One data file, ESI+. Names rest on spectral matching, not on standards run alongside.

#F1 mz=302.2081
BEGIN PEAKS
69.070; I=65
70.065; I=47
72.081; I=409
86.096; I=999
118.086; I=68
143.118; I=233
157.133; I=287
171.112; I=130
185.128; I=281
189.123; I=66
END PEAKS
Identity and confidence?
C14H28N3O4+; most likely C14H27N3O4 as [M+H]+. No structure assigned. Confidence 0.98. Eluted at 3.6 min.
Peak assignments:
189.123 C8H17N2O3+
185.128 C9H17N2O2+
171.112 C8H15N2O2+
157.133 C8H17N2O+
143.118 C7H15N2O+
118.086 C5H12NO2+
86.096 C5H12N+
72.081 C4H10N+
70.065 C4H8N+
69.070 C5H9+

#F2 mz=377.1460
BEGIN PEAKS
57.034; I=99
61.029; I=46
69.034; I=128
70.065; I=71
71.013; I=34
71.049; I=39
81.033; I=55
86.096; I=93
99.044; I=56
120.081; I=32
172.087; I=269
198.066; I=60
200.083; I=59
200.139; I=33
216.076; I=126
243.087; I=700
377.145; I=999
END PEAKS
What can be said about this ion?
Neutral formula C17H20N4O6 ([M+H]+); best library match Riboflavin, SMILES Cc1cc2nc3c(O)nc(=O)nc-3n(CC(O)C(O)C(O)CO)c2cc1C. Stereochemistry is not determined. (Organoheterocyclic compounds / Pteridines and derivatives). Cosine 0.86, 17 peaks. Eluted at 3.6 min.
Peak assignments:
377.145 C17H21N4O6+ precursor
243.087 C12H11N4O2+ (*n1c2nc(=O)nc(O)c-2nc2cc(C)c(C)cc21)
216.076 C11H10N3O2+
198.066 C11H8N3O+
172.087 C10H10N3+
99.044 C5H7O2+
81.033 C5H5O+
71.049 C4H7O+
71.013 C3H3O2+
69.034 C4H5O+
61.029 C2H5O2+
57.034 C3H5O+

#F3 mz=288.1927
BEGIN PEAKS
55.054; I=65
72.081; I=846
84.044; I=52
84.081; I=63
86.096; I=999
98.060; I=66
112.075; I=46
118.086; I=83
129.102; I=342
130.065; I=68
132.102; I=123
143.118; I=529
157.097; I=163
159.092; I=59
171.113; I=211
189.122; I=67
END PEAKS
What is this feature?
C13H26N3O4+; most likely C13H25N3O4 as [M+H]+. No structure assigned. Class: Polypeptides. Confidence 0.96. Eluted at 3.6 min.
Chance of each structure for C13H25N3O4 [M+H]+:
36% Val-Gly-Ile, CCC(C)C(NC(=O)CNC(=O)C(N)C(C)C)C(=O)O
9% Val-Gly-Leu, CC(C)CC(NC(=O)CNC(=O)C(N)C(C)C)C(=O)O
55% not listed
Peak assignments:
189.122 C8H17N2O3+
171.113 C8H15N2O2+
159.092 C10H11N2+
157.097 C7H13N2O2+
143.118 C7H15N2O+
132.102 C6H14NO2+
130.065 C9H8N+
129.102 C6H13N2O+
118.086 C5H12NO2+
112.075 C6H10NO+
98.060 C5H8NO+
86.096 C5H12N+
84.081 C5H10N+
84.044 C4H6NO+
72.081 C4H10N+
55.054 C4H7+

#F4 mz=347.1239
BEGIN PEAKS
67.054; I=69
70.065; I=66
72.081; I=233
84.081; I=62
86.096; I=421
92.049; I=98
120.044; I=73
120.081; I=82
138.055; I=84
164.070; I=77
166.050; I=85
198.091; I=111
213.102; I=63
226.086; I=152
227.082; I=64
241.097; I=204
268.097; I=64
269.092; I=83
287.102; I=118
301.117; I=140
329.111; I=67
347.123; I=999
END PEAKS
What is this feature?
Ion formula probably C17H19N2O6+. Confidence 0.88. Eluted at 3.7 min.
Peak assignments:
347.123 C17H19N2O6+ precursor
329.111 C17H17N2O5+
301.117 C16H17N2O4+
287.102 C15H15N2O4+
269.092 C15H13N2O3+
268.097 C16H14NO3+
241.097 C14H13N2O2+
227.082 C13H11N2O2+
226.086 C14H12NO2+
213.102 C13H13N2O+
198.091 C13H12NO+
166.050 C8H8NO3+
164.070 C9H10NO2+
138.055 C7H8NO2+
120.081 C8H10N+
120.044 C7H6NO+
92.049 C6H6N+
86.096 C5H12N+
84.081 C5H10N+
72.081 C4H10N+
70.065 C4H8N+
67.054 C5H7+

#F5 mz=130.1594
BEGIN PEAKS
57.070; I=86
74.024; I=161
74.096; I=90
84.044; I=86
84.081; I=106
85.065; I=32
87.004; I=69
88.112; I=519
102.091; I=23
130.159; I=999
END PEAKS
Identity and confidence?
Ion formula C8H20N+; adduct and structure open. Class: Organonitrogen compounds. Confidence 1.00. Eluted at 3.7 min.
Peak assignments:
130.159 C8H20N+ precursor
88.112 C5H14N+
74.096 C4H12N+
57.070 C4H9+

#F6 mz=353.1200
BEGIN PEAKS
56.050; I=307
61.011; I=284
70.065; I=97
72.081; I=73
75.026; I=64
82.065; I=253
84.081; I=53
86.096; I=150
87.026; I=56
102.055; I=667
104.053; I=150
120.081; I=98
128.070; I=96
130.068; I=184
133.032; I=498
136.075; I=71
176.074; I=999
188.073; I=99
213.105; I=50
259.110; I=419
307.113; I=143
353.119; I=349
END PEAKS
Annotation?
C13H25N2O5S2+; most likely C13H24N2O5S2 as [M+H]+. No structure assigned. Class: Carboxylic acids and derivatives. Confidence 0.98. Eluted at 3.7 min.
Chance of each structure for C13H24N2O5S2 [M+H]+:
8% CSCCC(NC(=O)C(C)NC(CCSC)C(=O)O)C(=O)O (in silico)
6% CSCCC(NC(=O)C(CCSC)NC(=O)C(C)O)C(=O)O (in silico)
86% not listed
Peak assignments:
353.119 C13H25N2O5S2+ precursor
307.113 C12H23N2O3S2+
259.110 C11H19N2O3S+
213.105 C10H17N2OS+
188.073 C8H14NO2S+
176.074 C7H14NO2S+
136.075 C8H10NO+
133.032 C5H9O2S+
130.068 C6H12NS+
128.070 C6H10NO2+
120.081 C8H10N+
104.053 C4H10NS+
102.055 C4H8NO2+
87.026 C4H7S+
86.096 C5H12N+
84.081 C5H10N+
82.065 C5H8N+
75.026 C3H7S+
72.081 C4H10N+
70.065 C4H8N+
61.011 C2H5S+
56.050 C3H6N+

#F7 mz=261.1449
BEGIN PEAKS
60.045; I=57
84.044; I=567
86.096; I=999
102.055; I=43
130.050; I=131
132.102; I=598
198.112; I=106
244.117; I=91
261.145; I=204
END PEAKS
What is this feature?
Neutral formula C11H20N2O5 ([M+H]+); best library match gamma-Glutamylleucine, SMILES CC(C)CC(NC(=O)CCC(N)C(=O)O)C(=O)O. Stereochemistry is not determined. (Carboxylic acids and derivatives). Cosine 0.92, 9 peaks. Eluted at 3.7 min.
Peak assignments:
261.145 C11H21N2O5+ precursor
244.117 C11H18NO5+
198.112 C10H16NO3+
132.102 C6H14NO2+
130.050 C5H8NO3+
102.055 C4H8NO2+
86.096 C5H12N+
84.044 C4H6NO+

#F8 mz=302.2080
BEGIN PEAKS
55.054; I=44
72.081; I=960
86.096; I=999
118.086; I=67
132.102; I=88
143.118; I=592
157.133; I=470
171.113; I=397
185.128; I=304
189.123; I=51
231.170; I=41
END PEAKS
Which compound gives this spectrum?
C14H28N3O4+; most likely C14H27N3O4 as [M+H]+. No structure assigned. Confidence 0.97. Eluted at 3.7 min.
Chance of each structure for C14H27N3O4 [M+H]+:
17% Ala-Val-Ile, CCC(C)C(NC(=O)C(NC(=O)C(C)N)C(C)C)C(=O)O
12% Ala-Val-Leu, CC(C)CC(NC(=O)C(NC(=O)C(C)N)C(C)C)C(=O)O
71% not listed
Peak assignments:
231.170 C11H23N2O3+
189.123 C8H17N2O3+
185.128 C9H17N2O2+
171.113 C8H15N2O2+
157.133 C8H17N2O+
143.118 C7H15N2O+
132.102 C6H14NO2+
118.086 C5H12NO2+
86.096 C5H12N+
72.081 C4H10N+
55.054 C4H7+

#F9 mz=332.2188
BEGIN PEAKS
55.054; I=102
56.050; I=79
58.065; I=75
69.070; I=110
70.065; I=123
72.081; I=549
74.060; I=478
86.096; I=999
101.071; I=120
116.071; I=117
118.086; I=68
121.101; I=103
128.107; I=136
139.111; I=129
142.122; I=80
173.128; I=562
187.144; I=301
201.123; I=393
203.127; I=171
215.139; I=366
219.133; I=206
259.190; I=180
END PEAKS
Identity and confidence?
C15H30N3O5+; most likely C15H29N3O5 as [M+H]+. No structure assigned. Confidence 0.97. Eluted at 3.7 min.
Chance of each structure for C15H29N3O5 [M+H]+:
21% Thr-Val-Ile, CCC(C)C(NC(=O)C(NC(=O)C(N)C(C)O)C(C)C)C(=O)O
17% Thr-Val-Leu, CC(C)CC(NC(=O)C(NC(=O)C(N)C(C)O)C(C)C)C(=O)O
62% not listed
Peak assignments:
259.190 C14H27O4+
219.133 C9H19N2O4+
215.139 C10H19N2O3+
201.123 C9H17N2O3+
187.144 C9H19N2O2+
173.128 C8H17N2O2+
142.122 C8H16NO+
139.111 C9H15O+
128.107 C7H14NO+
121.101 C9H13+
118.086 C5H12NO2+
116.071 C5H10NO2+
101.071 C4H9N2O+
86.096 C5H12N+
74.060 C3H8NO+
72.081 C4H10N+
70.065 C4H8N+
69.070 C5H9+
58.065 C3H8N+
56.050 C3H6N+
55.054 C4H7+

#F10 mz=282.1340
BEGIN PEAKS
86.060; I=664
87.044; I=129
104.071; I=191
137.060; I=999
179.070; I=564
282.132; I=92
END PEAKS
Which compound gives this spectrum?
Ion formula C14H20NO5+; adduct and structure open. Confidence 1.00. Eluted at 3.7 min.
Peak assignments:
282.132 C14H20NO5+ precursor
179.070 C10H11O3+
137.060 C8H9O2+
104.071 C4H10NO2+
87.044 C4H7O2+
86.060 C4H8NO+

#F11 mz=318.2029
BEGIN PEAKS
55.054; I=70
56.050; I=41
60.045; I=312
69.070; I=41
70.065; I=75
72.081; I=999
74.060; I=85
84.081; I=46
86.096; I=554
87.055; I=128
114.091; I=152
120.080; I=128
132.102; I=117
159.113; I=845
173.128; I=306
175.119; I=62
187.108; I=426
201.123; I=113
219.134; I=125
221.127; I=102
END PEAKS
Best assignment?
C14H28N3O5+; most likely C14H27N3O5 as [M+H]+. No structure assigned. Class: Polypeptides. Confidence 0.97. Eluted at 3.7 min.
Chance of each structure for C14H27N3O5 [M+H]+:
30% Val-Ser-Leu, CC(C)CC(NC(=O)C(CO)NC(=O)C(N)C(C)C)C(=O)O
9% Val-Ser-Ile, CCC(C)C(NC(=O)C(CO)NC(=O)C(N)C(C)C)C(=O)O
61% not listed
Peak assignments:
221.127 C12H17N2O2+
219.134 C9H19N2O4+
201.123 C9H17N2O3+
187.108 C8H15N2O3+
173.128 C8H17N2O2+
159.113 C7H15N2O2+
132.102 C6H14NO2+
120.080 C8H10N+
114.091 C6H12NO+
87.055 C3H7N2O+
86.096 C5H12N+
84.081 C5H10N+
74.060 C3H8NO+
72.081 C4H10N+
70.065 C4H8N+
69.070 C5H9+
60.045 C2H6NO+
56.050 C3H6N+
55.054 C4H7+

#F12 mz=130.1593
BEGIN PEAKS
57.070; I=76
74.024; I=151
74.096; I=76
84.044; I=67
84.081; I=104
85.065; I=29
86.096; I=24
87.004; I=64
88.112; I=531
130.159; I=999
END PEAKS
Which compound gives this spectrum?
Ion formula C8H20N+; adduct and structure open. Class: Organonitrogen compounds. Confidence 1.00. Eluted at 3.7 min.
Peak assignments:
130.159 C8H20N+ precursor
88.112 C5H14N+
86.096 C5H12N+
74.096 C4H12N+
57.070 C4H9+

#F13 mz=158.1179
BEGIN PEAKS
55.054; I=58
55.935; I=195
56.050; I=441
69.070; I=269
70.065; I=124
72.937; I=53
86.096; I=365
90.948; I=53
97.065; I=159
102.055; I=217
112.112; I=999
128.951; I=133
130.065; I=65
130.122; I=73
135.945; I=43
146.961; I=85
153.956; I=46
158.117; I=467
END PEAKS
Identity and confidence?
Ion formula C8H16NO2+; adduct and structure open. Confidence 0.98. Eluted at 3.8 min.
Peak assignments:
158.117 C8H16NO2+ precursor
130.122 C7H16NO+
112.112 C7H14N+
102.055 C4H8NO2+
97.065 C6H9O+
86.096 C5H12N+
70.065 C4H8N+
69.070 C5H9+
56.050 C3H6N+
55.054 C4H7+

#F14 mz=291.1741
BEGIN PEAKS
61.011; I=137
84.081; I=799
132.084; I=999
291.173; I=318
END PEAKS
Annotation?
C13H27N2O3S+; most likely C13H26N2O3S as [M+H]+. No structure assigned. Class: Carboxylic acids and derivatives. Confidence 1.00. Eluted at 3.8 min.
Peak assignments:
291.173 C13H27N2O3S+ precursor
132.084 C6H14NS+
84.081 C5H10N+
61.011 C2H5S+

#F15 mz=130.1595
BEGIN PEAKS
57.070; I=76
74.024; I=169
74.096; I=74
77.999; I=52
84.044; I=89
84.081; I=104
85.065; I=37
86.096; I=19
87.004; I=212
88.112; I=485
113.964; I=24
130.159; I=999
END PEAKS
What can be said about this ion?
Ion formula C8H20N+; adduct and structure open. Class: Organonitrogen compounds. Confidence 1.00. Eluted at 3.8 min.
Peak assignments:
130.159 C8H20N+ precursor
88.112 C5H14N+
86.096 C5H12N+
74.096 C4H12N+
57.070 C4H9+

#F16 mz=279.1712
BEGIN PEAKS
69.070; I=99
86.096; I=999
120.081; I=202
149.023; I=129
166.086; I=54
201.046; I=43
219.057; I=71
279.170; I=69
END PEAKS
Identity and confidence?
C15H23N2O3+; most likely C15H22N2O3 as [M+H]+. No structure assigned. Class: Carboxylic acids and derivatives. Confidence 0.99. Eluted at 3.9 min.
Chance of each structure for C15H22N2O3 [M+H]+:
17% H-Ile-Phe, CCC(C)C(N)C(=O)NC(Cc1ccccc1)C(=O)O
6% H-Leu-Phe-OH, CC(C)CC(N)C(=O)NC(Cc1ccccc1)C(=O)O
77% not listed
Peak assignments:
279.170 C15H23N2O3+ precursor
166.086 C9H12NO2+
149.023 C8H5O3+
120.081 C8H10N+
86.096 C5H12N+
69.070 C5H9+

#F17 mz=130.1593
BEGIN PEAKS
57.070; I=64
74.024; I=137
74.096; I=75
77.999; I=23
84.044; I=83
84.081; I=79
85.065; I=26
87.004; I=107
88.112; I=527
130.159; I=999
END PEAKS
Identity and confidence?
Ion formula C8H20N+; adduct and structure open. Class: Organonitrogen compounds. Confidence 1.00. Eluted at 3.9 min.
Peak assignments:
130.159 C8H20N+ precursor
88.112 C5H14N+
74.096 C4H12N+
57.070 C4H9+

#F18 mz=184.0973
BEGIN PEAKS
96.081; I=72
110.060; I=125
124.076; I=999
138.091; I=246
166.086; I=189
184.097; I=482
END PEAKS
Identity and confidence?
C9H14NO3+; most likely C9H13NO3 as [M+H]+. No structure assigned. Confidence 0.91. Eluted at 4.0 min.
Chance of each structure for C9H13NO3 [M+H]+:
7% CC1(C)OC(=O)C2C(=O)NCCC21
4% O=C(O)CC12CCCN1C(=O)CC2 (in silico)
89% not listed
Peak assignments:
184.097 C9H14NO3+ precursor
166.086 C9H12NO2+
138.091 C8H12NO+
124.076 C7H10NO+
110.060 C6H8NO+
96.081 C6H10N+

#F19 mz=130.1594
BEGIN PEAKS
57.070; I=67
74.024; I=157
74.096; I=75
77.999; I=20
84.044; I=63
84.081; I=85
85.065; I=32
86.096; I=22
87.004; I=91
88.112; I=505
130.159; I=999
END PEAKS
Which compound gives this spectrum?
Ion formula C8H20N+; adduct and structure open. Class: Organonitrogen compounds. Confidence 1.00. Eluted at 4.0 min.
Peak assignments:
130.159 C8H20N+ precursor
88.112 C5H14N+
86.096 C5H12N+
74.096 C4H12N+
57.070 C4H9+

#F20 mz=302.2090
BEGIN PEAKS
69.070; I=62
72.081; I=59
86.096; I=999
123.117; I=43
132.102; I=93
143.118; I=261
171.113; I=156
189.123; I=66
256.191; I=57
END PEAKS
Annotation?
C14H28N3O4+; most likely C14H27N3O4 as [M+H]+. No structure assigned. Confidence 0.96. Eluted at 4.0 min.
Chance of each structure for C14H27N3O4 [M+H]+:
17% Gly-Ile-Ile, CCC(C)C(NC(=O)C(NC(=O)CN)C(C)CC)C(=O)O
5% Gly-Leu-Ile, CCC(C)C(NC(=O)C(CC(C)C)NC(=O)CN)C(=O)O
4% Gly-Ile-Leu, CCC(C)C(NC(=O)CN)C(=O)NC(CC(C)C)C(=O)O
74% not listed
Peak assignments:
189.123 C8H17N2O3+
171.113 C8H15N2O2+
143.118 C7H15N2O+
132.102 C6H14NO2+
123.117 C9H15+
86.096 C5H12N+
72.081 C4H10N+
69.070 C5H9+

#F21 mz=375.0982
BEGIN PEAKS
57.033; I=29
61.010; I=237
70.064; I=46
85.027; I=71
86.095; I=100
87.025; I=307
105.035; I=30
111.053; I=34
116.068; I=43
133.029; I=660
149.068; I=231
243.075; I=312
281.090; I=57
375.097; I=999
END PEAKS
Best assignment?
No confident match or formula. Eluted at 4.2 min.

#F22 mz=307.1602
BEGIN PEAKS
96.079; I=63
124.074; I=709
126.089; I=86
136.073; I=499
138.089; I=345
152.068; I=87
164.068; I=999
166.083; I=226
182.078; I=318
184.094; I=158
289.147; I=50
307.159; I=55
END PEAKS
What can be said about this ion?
Unknown. Eluted at 4.4 min.

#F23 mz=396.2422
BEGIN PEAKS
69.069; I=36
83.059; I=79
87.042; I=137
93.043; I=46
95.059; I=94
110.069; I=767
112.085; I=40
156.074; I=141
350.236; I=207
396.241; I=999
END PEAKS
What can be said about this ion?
No confident match or formula. Eluted at 4.6 min.

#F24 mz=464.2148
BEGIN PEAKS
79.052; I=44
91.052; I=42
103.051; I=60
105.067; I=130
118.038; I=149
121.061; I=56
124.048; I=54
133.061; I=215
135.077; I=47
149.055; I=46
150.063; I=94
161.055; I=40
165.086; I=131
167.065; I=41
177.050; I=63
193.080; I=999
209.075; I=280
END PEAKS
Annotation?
Not annotated. Eluted at 4.9 min.

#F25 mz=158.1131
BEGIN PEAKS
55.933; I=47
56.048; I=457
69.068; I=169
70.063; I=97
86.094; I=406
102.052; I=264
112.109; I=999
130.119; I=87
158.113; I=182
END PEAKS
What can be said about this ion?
Unknown. Eluted at 4.9 min.

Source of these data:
Source: Mus musculus
Instrument: Q Exactive
Title: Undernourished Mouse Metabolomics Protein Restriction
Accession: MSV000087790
